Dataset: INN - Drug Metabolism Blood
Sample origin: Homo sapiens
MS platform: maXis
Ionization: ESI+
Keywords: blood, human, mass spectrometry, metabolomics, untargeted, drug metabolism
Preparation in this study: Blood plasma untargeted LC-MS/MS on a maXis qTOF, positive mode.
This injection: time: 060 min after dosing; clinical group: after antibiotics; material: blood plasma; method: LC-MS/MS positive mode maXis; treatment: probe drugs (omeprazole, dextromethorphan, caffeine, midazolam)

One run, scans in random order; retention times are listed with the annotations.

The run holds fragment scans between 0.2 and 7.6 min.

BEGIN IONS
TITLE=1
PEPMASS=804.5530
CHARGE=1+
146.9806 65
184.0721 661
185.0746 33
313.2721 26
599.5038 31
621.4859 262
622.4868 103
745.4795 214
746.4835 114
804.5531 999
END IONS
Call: Composition C44H80NNaO8P+; not identified further. Likely class: Glycerophospholipids. Confidence 0.98. Retention 327 s.
Peaks: 146.9806 C2H5NaO4P+; 745.4795 C41H71NaO8P+ (C3H9N lost); 804.5531 C44H80NNaO8P+ precursor

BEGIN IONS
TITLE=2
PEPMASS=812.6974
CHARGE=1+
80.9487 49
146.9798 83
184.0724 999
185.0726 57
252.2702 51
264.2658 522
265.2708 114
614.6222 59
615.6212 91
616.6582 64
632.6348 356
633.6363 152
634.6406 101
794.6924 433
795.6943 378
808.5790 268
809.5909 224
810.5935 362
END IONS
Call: Level 3: HexCer 18:1;O2/24:0 | C48H93NO8 | [M+H]+. Double-bond positions are not determined. Retention 389 s.
Peaks: 252.2702 C17H34N+; 264.2658 C18H34N+; 614.6222 C42H80NO+ (C6H14O7 lost); 632.6348 C42H82NO2+ (C6H12O6 lost); 794.6924 C48H92NO7+ (H2O lost)

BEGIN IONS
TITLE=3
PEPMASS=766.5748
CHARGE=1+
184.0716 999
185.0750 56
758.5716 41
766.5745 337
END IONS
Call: Lipid: PC O-36:5 (C44H80NO7P, [M+H]+). Retention 361 s.
Peaks: 184.0716 C5H15NO4P+; 766.5745 C44H81NO7P+ precursor

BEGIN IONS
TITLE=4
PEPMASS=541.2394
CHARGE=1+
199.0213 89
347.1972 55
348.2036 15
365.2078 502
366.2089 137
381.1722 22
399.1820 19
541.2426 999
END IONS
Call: Likely formula C28H38O9 ([M+Na]+, ion C28H38NaO9+). Confidence 0.95. Retention 259 s.
Peaks: 199.0213 C6H8NaO6+; 365.2078 C22H30NaO3+ (C6H8O6 lost); 381.1722 C23H25O5+ (C5H13NaO4 lost); 541.2426 C28H38NaO9+ precursor

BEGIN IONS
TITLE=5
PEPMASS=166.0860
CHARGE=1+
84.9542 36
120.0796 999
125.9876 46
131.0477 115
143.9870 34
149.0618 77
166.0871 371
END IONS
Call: [M+H]+ of C9H11NO2: Phenylalanine, NC(Cc1ccccc1)C(=O)O. Likely class: Carboxylic acids and derivatives. Confidence 0.93. Retention 36 s.
Peaks: 120.0796 C8H10N+ phenylalanine immonium; 131.0477 C9H7O+ (H2O + NH3 lost); 166.0871 C9H12NO2+ precursor
Possible structures for C9H11NO2 [M+H]+ (probability): Phenylalanine, NC(Cc1ccccc1)C(=O)O: 93%; not listed: 7%

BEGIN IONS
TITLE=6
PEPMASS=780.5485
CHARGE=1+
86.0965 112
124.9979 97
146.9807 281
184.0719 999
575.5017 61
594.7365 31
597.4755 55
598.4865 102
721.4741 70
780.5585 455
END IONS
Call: Composition C42H80NNaO8P+; not identified further. Likely class: Glycerophospholipids. This ion alone may not settle the call. Confidence 0.97. Retention 441 s.
Peaks: 86.0965 C5H12N+; 146.9807 C2H5NaO4P+; 721.4741 C39H71NaO8P+ (C3H9N lost); 780.5585 C42H80NNaO8P+ precursor

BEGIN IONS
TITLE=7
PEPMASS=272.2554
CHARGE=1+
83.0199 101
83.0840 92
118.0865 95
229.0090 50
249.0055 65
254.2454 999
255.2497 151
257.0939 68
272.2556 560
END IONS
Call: Likely formula C16H33NO2 ([M+H]+, ion C16H34NO2+). Confidence 0.93. Retention 227 s.
Peaks: 83.0840 C6H11+ (C10H23NO2 lost); 118.0865 C5H12NO2+ (C11H22 lost); 254.2454 C16H32NO+ (H2O lost); 272.2556 C16H34NO2+ precursor

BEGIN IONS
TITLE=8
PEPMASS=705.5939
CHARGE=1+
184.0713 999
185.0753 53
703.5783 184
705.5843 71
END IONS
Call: [M+H]+ of SM 34:0;O2, C39H81N2O6P (rule-based lipid annotation). Sum composition; the individual chains are not resolved. Retention 323 s.
Peaks: 184.0713 C5H15NO4P+

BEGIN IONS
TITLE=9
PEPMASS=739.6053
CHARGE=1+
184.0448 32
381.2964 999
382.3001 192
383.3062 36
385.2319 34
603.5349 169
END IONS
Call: Composition C42H84NaO8+; not identified further. Confidence 0.96. Retention 335 s.

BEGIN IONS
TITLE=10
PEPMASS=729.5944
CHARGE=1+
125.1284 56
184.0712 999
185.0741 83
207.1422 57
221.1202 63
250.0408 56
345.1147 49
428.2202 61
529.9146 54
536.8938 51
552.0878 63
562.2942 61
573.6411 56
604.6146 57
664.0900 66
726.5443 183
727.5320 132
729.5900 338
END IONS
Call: Fragments are those of a sphingomyelin. Mass fits SM 36:2;O2, C41H81N2O6P, as [M+H]+. Retention 295 s.
Peaks: 184.0712 C5H15NO4P+; 729.5900 C41H82N2O6P+ precursor

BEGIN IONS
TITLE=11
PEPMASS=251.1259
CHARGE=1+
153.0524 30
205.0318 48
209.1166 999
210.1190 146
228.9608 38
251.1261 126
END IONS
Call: Composition C14H19O4+; not identified further. Confidence 1.00. Retention 231 s.
Peaks: 209.1166 C12H17O3+ (C2H2O lost); 251.1261 C14H19O4+ precursor
Possible structures (probability): CCCCCc1oc(CCC(=O)O)c(C(=O)O)c1C as [M+H-H2O]+: 12%; (7-methoxy-2,2-dimethyl-3,4-dihydrochromen-6-yl) acetate, COc1cc2c(cc1OC(C)=O)CCC(C)(C)O2 as [M+H]+: 10%; not listed: 78%

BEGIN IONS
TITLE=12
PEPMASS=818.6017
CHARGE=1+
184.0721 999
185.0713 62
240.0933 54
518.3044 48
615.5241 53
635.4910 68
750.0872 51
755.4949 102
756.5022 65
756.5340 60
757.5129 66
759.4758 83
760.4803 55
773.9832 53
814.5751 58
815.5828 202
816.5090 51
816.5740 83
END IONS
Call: ether phosphatidylcholine; PC O-40:7; C48H84NO7P; [M+H]+. Retention 346 s.
Peaks: 184.0721 C5H15NO4P+; 518.3044 C29H45NO5P+; 756.5340 C45H75NO6P+ (C3H10O lost)

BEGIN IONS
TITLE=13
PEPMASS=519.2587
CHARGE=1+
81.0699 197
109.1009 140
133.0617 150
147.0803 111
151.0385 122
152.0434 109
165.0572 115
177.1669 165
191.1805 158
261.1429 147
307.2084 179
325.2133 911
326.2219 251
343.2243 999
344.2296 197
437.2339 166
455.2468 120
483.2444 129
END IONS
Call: Likely formula C28H38O9 ([M+H]+, ion C28H39O9+). This ion alone may not settle the call. Confidence 0.91. Retention 259 s.
Peaks: 81.0699 C6H9+; 109.1009 C8H13+; 147.0803 C10H11O+; 151.0385 C8H7O3+; 191.1805 C14H23+; 325.2133 C22H29O2+ (C6H10O7 lost); 343.2243 C22H31O3+ (C6H8O6 lost); 437.2339 C27H33O5+ (CH6O4 lost); 455.2468 C27H35O6+ (CH2O2 + H2O lost)

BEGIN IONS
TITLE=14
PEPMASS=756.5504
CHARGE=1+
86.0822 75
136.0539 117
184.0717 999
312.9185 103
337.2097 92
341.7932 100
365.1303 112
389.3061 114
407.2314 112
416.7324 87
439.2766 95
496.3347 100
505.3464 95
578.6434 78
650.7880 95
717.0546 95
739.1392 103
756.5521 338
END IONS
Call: Lipid: PC 34:3 (C42H78NO8P, [M+H]+). Sum composition; the individual chains are not resolved. Retention 279 s.
Peaks: 184.0717 C5H15NO4P+; 389.3061 C25H41O3+; 407.2314 C23H36O4P+; 496.3347 C24H51NO7P+; 756.5521 C42H79NO8P+ precursor

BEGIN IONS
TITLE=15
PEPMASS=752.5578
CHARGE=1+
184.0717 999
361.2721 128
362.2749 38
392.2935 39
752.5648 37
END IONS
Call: Composition C43H79NO7P+; not identified further. Likely class: Glycerophospholipids. Confidence 0.95. Retention 350 s.
Peaks: 184.0717 C5H15NO4P+; 361.2721 C23H37O3+; 752.5648 C43H79NO7P+ precursor
